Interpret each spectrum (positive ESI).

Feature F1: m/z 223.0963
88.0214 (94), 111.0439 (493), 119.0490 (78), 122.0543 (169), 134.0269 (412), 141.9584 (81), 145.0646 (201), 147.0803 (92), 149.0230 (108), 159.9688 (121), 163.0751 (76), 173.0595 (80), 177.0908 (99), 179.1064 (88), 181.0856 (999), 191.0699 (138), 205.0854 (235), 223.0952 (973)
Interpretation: Likely formula C12H14O4 ([M+H]+, ion C12H15O4+). RT 0.3 min.
Peaks:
- 111.0439 C6H7O2+ (C6H8O2 lost)
- 119.0490 C8H7O+ (C4H8O3 lost)
- 145.0646 C10H9O+ (C2H6O3 lost)
- 147.0803 C10H11O+ (C2H4O3 lost)
- 149.0230 C8H5O3+ (C4H10O lost)
- 163.0751 C10H11O2+ (C2H4O2 lost)
- 173.0595 C11H9O2+ (CH6O2 lost)
- 177.0908 C11H13O2+ (CH2O2 lost)
- 179.1064 C11H15O2+ (CO2 lost)
- 181.0856 C10H13O3+ (C2H2O lost)
- 191.0699 C11H11O3+ (CH4O lost)
- 205.0854 C12H13O3+ (H2O lost)
- 223.0952 precursor

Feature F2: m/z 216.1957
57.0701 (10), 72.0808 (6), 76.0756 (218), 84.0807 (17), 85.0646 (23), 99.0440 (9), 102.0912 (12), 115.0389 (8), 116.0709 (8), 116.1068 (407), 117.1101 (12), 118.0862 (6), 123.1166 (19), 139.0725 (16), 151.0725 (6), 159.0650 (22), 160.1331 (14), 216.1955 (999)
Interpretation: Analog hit: 4-Hydroxy-1-(2-hydroxyethyl)-2,2,6,6-tetramethylpiperidine | CC1(C)CC(O)CC(C)(C)N1CCO | [M+H]+ | delta +14.0157 | +CH2. So [M+H]+ of C12H25NO2. The link is tentative. RT 0.3 min.
Peaks:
- 57.0701 C4H9+ (C8H17NO2 lost)
- 72.0808 C4H10N+ (C8H16O2 lost)
- 76.0756 C3H10NO+ (C9H16O lost)
- 84.0807 C5H10N+ (C7H16O2 lost)
- 85.0646 C5H9O+ (C7H17NO lost)
- 102.0912 C5H12NO+ (C7H14O lost)
- 116.1068 C6H14NO+ (C6H12O lost)
- 123.1166 C9H15+ (C3H11NO2 lost)
- 216.1955 precursor

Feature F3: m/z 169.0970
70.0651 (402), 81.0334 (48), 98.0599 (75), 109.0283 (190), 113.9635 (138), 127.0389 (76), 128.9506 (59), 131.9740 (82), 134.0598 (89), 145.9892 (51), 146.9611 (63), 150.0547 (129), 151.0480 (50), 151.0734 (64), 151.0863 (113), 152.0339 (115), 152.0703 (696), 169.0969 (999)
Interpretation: The ion is C8H13N2O2+. RT 0.3 min.
Peaks:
- 70.0651 C4H8N+ (C4H5NO2 lost)
- 81.0334 C5H5O+ (C3H8N2O lost)
- 98.0599 C5H8NO+ (C3H5NO lost)
- 109.0283 C6H5O2+ (C2H8N2 lost)
- 134.0598 C8H8NO+ (H2O + NH3 lost)
- 151.0863 C8H11N2O+ (H2O lost)
- 152.0703 C8H10NO2+ (NH3 lost)
- 169.0969 precursor

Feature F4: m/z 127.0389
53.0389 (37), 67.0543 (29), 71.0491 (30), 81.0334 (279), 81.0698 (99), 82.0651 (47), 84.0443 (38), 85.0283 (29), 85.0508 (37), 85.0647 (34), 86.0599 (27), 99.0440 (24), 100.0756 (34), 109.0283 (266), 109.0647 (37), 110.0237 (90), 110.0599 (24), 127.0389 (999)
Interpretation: The ion is C6H7O3+. RT 0.5 min.
Peaks:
- 53.0389 C4H5+ (C2H2O3 lost)
- 71.0491 C4H7O+ (C2O2 lost)
- 81.0334 C5H5O+ (CH2O2 lost)
- 85.0283 C4H5O2+ (C2H2O lost)
- 99.0440 C5H7O2+ (CO lost)
- 109.0283 C6H5O2+ (H2O lost)
- 127.0389 precursor

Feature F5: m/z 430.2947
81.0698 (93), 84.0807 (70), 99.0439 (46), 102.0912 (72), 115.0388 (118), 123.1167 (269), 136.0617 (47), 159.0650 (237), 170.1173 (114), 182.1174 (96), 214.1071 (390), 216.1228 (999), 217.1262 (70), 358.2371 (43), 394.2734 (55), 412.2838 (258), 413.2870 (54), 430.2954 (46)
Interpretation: The ion is C26H40NO4+. RT 0.2 min.
Peaks:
- 81.0698 C6H9+
- 84.0807 C5H10N+
- 99.0439 C5H7O2+
- 102.0912 C5H12NO+
- 115.0388 C5H7O3+
- 123.1167 C9H15+
- 159.0650 C7H11O4+
- 170.1173 C9H16NO2+
- 182.1174 C10H16NO2+
- 214.1071 C10H16NO4+
- 216.1228 C10H18NO4+
- 358.2371 C22H32NO3+ (C4H8O lost)
- 394.2734 C26H36NO2+ (2 H2O lost)
- 412.2838 C26H38NO3+ (H2O lost)
- 430.2954 precursor

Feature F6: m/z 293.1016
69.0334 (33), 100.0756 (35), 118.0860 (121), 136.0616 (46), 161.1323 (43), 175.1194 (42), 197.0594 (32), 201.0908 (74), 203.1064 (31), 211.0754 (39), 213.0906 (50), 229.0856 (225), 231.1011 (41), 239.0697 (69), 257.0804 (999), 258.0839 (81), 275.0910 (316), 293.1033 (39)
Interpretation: [M+H]+ of C15H16O6: Altenuene, COc1cc(O)c2c(c1)C1=CC(O)C(O)CC1(C)OC2=O. RT 0.3 min.
Peaks:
- 161.1323 C12H17+ (C3O6 lost)
- 201.0908 C13H13O2+ (C2H4O4 lost)
- 213.0906 C14H13O2+ (CH4O4 lost)
- 229.0856 C14H13O3+ (CH2O2 + H2O lost)
- 231.1011 C14H15O3+ (CH2O3 lost)
- 239.0697 C15H11O3+ (3 H2O lost)
- 257.0804 C15H13O4+ (2 H2O lost)
- 275.0910 C15H15O5+ (H2O lost)
- 293.1033 precursor
Structure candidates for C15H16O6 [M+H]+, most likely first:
- Altenuene, COc1cc(O)c2c(c1)C1=CC(O)C(O)CC1(C)OC2=O 0.91
- something else 0.09

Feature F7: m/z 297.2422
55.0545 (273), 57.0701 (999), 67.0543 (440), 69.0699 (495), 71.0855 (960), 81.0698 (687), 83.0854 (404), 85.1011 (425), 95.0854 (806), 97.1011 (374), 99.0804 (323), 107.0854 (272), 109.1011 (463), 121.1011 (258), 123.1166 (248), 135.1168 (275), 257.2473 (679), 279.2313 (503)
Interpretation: The ion is C18H33O3+. RT 0.2 min.
Peaks:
- 55.0545 C4H7+
- 57.0701 C4H9+
- 67.0543 C5H7+
- 69.0699 C5H9+
- 71.0855 C5H11+
- 81.0698 C6H9+
- 83.0854 C6H11+
- 85.1011 C6H13+
- 95.0854 C7H11+
- 97.1011 C7H13+
- 99.0804 C6H11O+ (C12H22O2 lost)
- 107.0854 C8H11+ (C10H22O3 lost)
- 109.1011 C8H13+ (C10H20O3 lost)
- 121.1011 C9H13+ (C9H20O3 lost)
- 123.1166 C9H15+ (C9H18O3 lost)
- 135.1168 C10H15+ (C8H18O3 lost)
- 279.2313 C18H31O2+ (H2O lost)

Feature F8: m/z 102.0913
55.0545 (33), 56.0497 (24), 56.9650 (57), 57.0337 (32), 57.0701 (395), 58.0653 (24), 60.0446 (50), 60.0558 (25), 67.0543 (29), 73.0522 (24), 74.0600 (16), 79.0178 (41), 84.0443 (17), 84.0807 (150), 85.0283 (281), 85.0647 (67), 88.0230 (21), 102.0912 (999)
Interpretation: The ion is C5H12NO+. RT 0.4 min.
Peaks:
- 55.0545 C4H7+ (CH5NO lost)
- 56.0497 C3H6N+ (C2H6O lost)
- 57.0337 C3H5O+ (C2H7N lost)
- 57.0701 C4H9+ (CH3NO lost)
- 58.0653 C3H8N+ (C2H4O lost)
- 60.0446 C2H6NO+ (C3H6 lost)
- 67.0543 C5H7+ (H2O + NH3 lost)
- 84.0807 C5H10N+ (H2O lost)
- 85.0647 C5H9O+ (NH3 lost)
- 102.0912 precursor

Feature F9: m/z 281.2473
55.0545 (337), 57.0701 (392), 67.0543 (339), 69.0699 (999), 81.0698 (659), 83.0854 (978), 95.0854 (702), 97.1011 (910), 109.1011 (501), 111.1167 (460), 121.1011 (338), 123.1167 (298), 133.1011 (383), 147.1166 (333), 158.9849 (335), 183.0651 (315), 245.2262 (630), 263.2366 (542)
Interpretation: [M+H]+ of FA 18:2, C18H32O2; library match, given at the level the spectrum supports. Double-bond position and branching are not determined. RT 0.6 min.
Peaks:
- 57.0701 C4H9+
- 67.0543 C5H7+
- 69.0699 C5H9+
- 81.0698 C6H9+
- 83.0854 C6H11+ (C12H22O2 lost)
- 95.0854 C7H11+ (C11H22O2 lost)
- 97.1011 C7H13+ (C11H20O2 lost)
- 109.1011 C8H13+ (C10H20O2 lost)
- 111.1167 C8H15+ (C10H18O2 lost)
- 121.1011 C9H13+ (C9H20O2 lost)
- 123.1167 C9H15+ (C9H18O2 lost)
- 133.1011 C10H13+ (C8H20O2 lost)
- 147.1166 C11H15+ (C7H18O2 lost)
- 245.2262 C18H29+ (2 H2O lost)
- 263.2366 C18H31O+ (H2O lost)

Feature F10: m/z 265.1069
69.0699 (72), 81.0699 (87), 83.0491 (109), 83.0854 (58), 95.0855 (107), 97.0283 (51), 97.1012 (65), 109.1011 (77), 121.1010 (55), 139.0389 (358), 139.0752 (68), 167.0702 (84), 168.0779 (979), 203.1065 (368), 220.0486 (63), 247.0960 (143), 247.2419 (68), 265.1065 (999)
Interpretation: The ion is C14H17O5+. RT 0.5 min.
Peaks:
- 69.0699 C5H9+ (C9H8O5 lost)
- 81.0699 C6H9+ (C8H8O5 lost)
- 83.0491 C5H7O+ (C9H10O4 lost)
- 83.0854 C6H11+ (C8H6O5 lost)
- 95.0855 C7H11+ (C7H6O5 lost)
- 97.0283 C5H5O2+ (C9H12O3 lost)
- 97.1012 C7H13+ (C7H4O5 lost)
- 109.1011 C8H13+ (C6H4O5 lost)
- 121.1010 C9H13+ (C5H4O5 lost)
- 139.0389 C7H7O3+ (C7H10O2 lost)
- 139.0752 C8H11O2+ (C6H6O3 lost)
- 167.0702 C9H11O3+ (C5H6O2 lost)
- 168.0779 C9H12O3+•
- 203.1065 C13H15O2+ (CH2O3 lost)
- 247.0960 C14H15O4+ (H2O lost)
- 265.1065 precursor

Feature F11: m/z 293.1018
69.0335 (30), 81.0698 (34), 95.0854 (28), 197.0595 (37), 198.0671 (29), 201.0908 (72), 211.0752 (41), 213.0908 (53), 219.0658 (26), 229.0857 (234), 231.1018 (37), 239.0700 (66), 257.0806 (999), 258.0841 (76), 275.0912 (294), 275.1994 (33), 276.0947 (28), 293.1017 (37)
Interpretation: Level 3: C15H16O6 | [M+H]+ | Altenuene or isomer | COc1cc(O)c2c(c1)C1=CC(O)C(O)CC1(C)OC2=O. RT 0.1 min.
Peaks:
- 69.0335 C4H5O+
- 197.0595 C13H9O2+ (C2H8O4 lost)
- 201.0908 C13H13O2+ (C2H4O4 lost)
- 211.0752 C14H11O2+ (CH6O4 lost)
- 213.0908 C14H13O2+ (CH4O4 lost)
- 229.0857 C14H13O3+ (CH2O2 + H2O lost)
- 231.1018 C14H15O3+ (CH2O3 lost)
- 239.0700 C15H11O3+ (3 H2O lost)
- 257.0806 C15H13O4+ (2 H2O lost)
- 275.0912 C15H15O5+ (H2O lost)
- 293.1017 precursor

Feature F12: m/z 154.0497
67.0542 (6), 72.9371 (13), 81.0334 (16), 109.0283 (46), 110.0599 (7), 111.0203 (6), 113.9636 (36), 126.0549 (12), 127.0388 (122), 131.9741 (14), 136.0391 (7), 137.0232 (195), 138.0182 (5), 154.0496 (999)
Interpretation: The ion is C7H8NO3+. RT 0.5 min.
Peaks:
- 81.0334 C5H5O+ (C2H3NO2 lost)
- 109.0283 C6H5O2+ (CH3NO lost)
- 126.0549 C6H8NO2+ (CO lost)
- 127.0388 C6H7O3+ (HCN lost)
- 137.0232 C7H5O3+ (NH3 lost)
- 154.0496 precursor

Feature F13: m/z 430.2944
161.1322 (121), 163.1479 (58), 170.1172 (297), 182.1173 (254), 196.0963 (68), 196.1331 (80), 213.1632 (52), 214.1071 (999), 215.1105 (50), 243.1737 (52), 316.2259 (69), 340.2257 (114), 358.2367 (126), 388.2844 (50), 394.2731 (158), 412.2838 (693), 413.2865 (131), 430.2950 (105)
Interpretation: [M+H]+ of C26H39NO4; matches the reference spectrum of CCC(C)c1c(O)c(C(=O)C2C3C(C)CC(C)CC3C=CC2C2(C)OC2C)c(O)n1C. No standard was run, so an isomer is possible. RT 0.4 min.
Peaks:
- 161.1322 C12H17+
- 163.1479 C12H19+
- 170.1172 C9H16NO2+
- 182.1173 C10H16NO2+
- 196.0963 C10H14NO3+
- 196.1331 C11H18NO2+
- 213.1632 C16H21+
- 214.1071 C10H16NO4+
- 243.1737 C17H23O+ (C9H17NO3 lost)
- 316.2259 C20H30NO2+ (C6H10O2 lost)
- 340.2257 C22H30NO2+ (C4H10O2 lost)
- 358.2367 C22H32NO3+ (C4H8O lost)
- 388.2844 C24H38NO3+ (C2H2O lost)
- 394.2731 C26H36NO2+ (2 H2O lost)
- 412.2838 C26H38NO3+ (H2O lost)
- 430.2950 precursor

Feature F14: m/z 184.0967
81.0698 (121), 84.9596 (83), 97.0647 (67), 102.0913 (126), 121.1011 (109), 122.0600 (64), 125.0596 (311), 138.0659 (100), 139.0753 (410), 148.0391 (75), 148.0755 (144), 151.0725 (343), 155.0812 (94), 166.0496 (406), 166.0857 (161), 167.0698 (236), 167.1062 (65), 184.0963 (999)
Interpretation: The ion is C9H14NO3+. RT 0.5 min.
Peaks:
- 81.0698 C6H9+ (C3H5NO3 lost)
- 97.0647 C6H9O+ (C3H5NO2 lost)
- 102.0913 C5H12NO+ (C4H2O2 lost)
- 122.0600 C7H8NO+ (C2H6O2 lost)
- 125.0596 C7H9O2+ (C2H5NO lost)
- 139.0753 C8H11O2+ (CH3NO lost)
- 148.0755 C9H10NO+ (2 H2O lost)
- 166.0857 C9H12NO2+ (H2O lost)
- 167.0698 C9H11O3+ (NH3 lost)
- 184.0963 precursor

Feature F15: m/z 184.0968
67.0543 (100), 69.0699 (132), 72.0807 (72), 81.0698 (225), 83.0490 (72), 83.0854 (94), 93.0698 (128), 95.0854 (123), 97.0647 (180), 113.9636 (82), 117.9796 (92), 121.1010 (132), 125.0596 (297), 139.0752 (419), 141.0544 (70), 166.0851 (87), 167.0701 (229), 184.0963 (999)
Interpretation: The ion is C9H14NO3+. RT 0.1 min.
Peaks:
- 67.0543 C5H7+ (C4H7NO3 lost)
- 69.0699 C5H9+ (C4H5NO3 lost)
- 81.0698 C6H9+ (C3H5NO3 lost)
- 83.0490 C5H7O+ (C4H7NO2 lost)
- 83.0854 C6H11+ (C3H3NO3 lost)
- 93.0698 C7H9+ (C2H5NO3 lost)
- 95.0854 C7H11+ (C2H3NO3 lost)
- 97.0647 C6H9O+ (C3H5NO2 lost)
- 125.0596 C7H9O2+ (C2H5NO lost)
- 139.0752 C8H11O2+ (CH3NO lost)
- 141.0544 C7H9O3+ (C2H5N lost)
- 166.0851 C9H12NO2+ (H2O lost)
- 167.0701 C9H11O3+ (NH3 lost)
- 184.0963 precursor

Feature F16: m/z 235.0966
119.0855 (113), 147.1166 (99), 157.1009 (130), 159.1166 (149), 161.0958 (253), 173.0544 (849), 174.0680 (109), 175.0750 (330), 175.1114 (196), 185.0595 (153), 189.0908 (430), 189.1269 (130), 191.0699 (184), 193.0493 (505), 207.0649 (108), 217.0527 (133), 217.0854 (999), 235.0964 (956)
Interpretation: The ion is C13H15O4+. RT 0.5 min.
Peaks:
- 119.0855 C9H11+ (C4H4O4 lost)
- 147.1166 C11H15+ (C2O4 lost)
- 157.1009 C12H13+ (CH2O4 lost)
- 161.0958 C11H13O+ (C2H2O3 lost)
- 174.0680 C11H10O2+•
- 175.0750 C11H11O2+ (C2H4O2 lost)
- 185.0595 C12H9O2+ (CH6O2 lost)
- 189.0908 C12H13O2+ (CH2O2 lost)
- 191.0699 C11H11O3+ (C2H4O lost)
- 193.0493 C10H9O4+ (C3H6 lost)
- 207.0649 C11H11O4+ (C2H4 lost)
- 217.0854 C13H13O3+ (H2O lost)
- 235.0964 precursor

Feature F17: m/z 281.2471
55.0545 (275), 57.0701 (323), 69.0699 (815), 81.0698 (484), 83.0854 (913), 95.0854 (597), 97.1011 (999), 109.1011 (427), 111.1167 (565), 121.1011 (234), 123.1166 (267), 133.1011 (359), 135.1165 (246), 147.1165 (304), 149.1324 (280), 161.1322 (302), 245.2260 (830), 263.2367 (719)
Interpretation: The ion is C18H33O2+. RT 0.2 min.
Peaks:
- 55.0545 C4H7+
- 57.0701 C4H9+
- 69.0699 C5H9+
- 81.0698 C6H9+
- 83.0854 C6H11+ (C12H22O2 lost)
- 95.0854 C7H11+ (C11H22O2 lost)
- 97.1011 C7H13+ (C11H20O2 lost)
- 109.1011 C8H13+ (C10H20O2 lost)
- 111.1167 C8H15+ (C10H18O2 lost)
- 121.1011 C9H13+ (C9H20O2 lost)
- 123.1166 C9H15+ (C9H18O2 lost)
- 133.1011 C10H13+ (C8H20O2 lost)
- 135.1165 C10H15+ (C8H18O2 lost)
- 147.1165 C11H15+ (C7H18O2 lost)
- 149.1324 C11H17+ (C7H16O2 lost)
- 245.2260 C18H29+ (2 H2O lost)
- 263.2367 C18H31O+ (H2O lost)

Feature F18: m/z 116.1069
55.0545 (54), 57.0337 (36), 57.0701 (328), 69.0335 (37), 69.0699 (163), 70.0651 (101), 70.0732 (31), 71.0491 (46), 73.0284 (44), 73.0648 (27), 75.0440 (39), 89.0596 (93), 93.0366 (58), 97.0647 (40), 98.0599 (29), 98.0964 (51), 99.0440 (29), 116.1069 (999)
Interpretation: The ion is C6H14NO+. RT 0.1 min.
Peaks:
- 55.0545 C4H7+ (C2H7NO lost)
- 57.0337 C3H5O+ (C3H9N lost)
- 57.0701 C4H9+ (C2H5NO lost)
- 69.0699 C5H9+ (CH5NO lost)
- 70.0651 C4H8N+ (C2H6O lost)
- 71.0491 C4H7O+ (C2H7N lost)
- 73.0648 C4H9O+ (C2H5N lost)
- 98.0964 C6H12N+ (H2O lost)
- 116.1069 precursor

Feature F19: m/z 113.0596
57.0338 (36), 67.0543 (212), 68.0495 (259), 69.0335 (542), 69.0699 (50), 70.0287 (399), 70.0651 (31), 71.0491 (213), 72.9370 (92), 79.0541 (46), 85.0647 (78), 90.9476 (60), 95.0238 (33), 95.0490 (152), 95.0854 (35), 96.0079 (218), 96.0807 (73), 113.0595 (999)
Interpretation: The ion is C6H9O2+. RT 0.4 min.
Peaks:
- 57.0338 C3H5O+ (C3H4O lost)
- 67.0543 C5H7+ (CH2O2 lost)
- 69.0335 C4H5O+ (C2H4O lost)
- 69.0699 C5H9+ (CO2 lost)
- 71.0491 C4H7O+ (C2H2O lost)
- 85.0647 C5H9O+ (CO lost)
- 95.0490 C6H7O+ (H2O lost)
- 113.0595 precursor
Structure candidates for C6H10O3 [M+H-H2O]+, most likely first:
- (Hydroxyethyl)methacrylate, C=C(C)C(=O)OCCO 0.14
- something else 0.86

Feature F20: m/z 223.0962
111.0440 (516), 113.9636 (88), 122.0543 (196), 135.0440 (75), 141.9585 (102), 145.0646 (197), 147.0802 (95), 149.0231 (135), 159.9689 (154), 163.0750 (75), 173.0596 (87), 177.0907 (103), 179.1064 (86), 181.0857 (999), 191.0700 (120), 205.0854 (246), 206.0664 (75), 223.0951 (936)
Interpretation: Likely formula C12H14O4 ([M+H]+, ion C12H15O4+). RT 0.5 min.
Peaks:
- 111.0440 C6H7O2+ (C6H8O2 lost)
- 135.0440 C8H7O2+ (C4H8O2 lost)
- 145.0646 C10H9O+ (C2H6O3 lost)
- 147.0802 C10H11O+ (C2H4O3 lost)
- 149.0231 C8H5O3+ (C4H10O lost)
- 163.0750 C10H11O2+ (C2H4O2 lost)
- 173.0596 C11H9O2+ (CH6O2 lost)
- 177.0907 C11H13O2+ (CH2O2 lost)
- 179.1064 C11H15O2+ (CO2 lost)
- 181.0857 C10H13O3+ (C2H2O lost)
- 191.0700 C11H11O3+ (CH4O lost)
- 205.0854 C12H13O3+ (H2O lost)
- 223.0951 precursor

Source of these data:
Sample origin: Alternaria
Instrument: Q Exactive
Study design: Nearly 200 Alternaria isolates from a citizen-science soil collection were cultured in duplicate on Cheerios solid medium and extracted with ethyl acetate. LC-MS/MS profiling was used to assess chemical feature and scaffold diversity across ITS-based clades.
Extract: ethyl acetate
Method: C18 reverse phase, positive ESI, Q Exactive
Material: fungal culture extract
Time: 3 weeks
Dataset: Chemical and Genetic Fungal Diversity
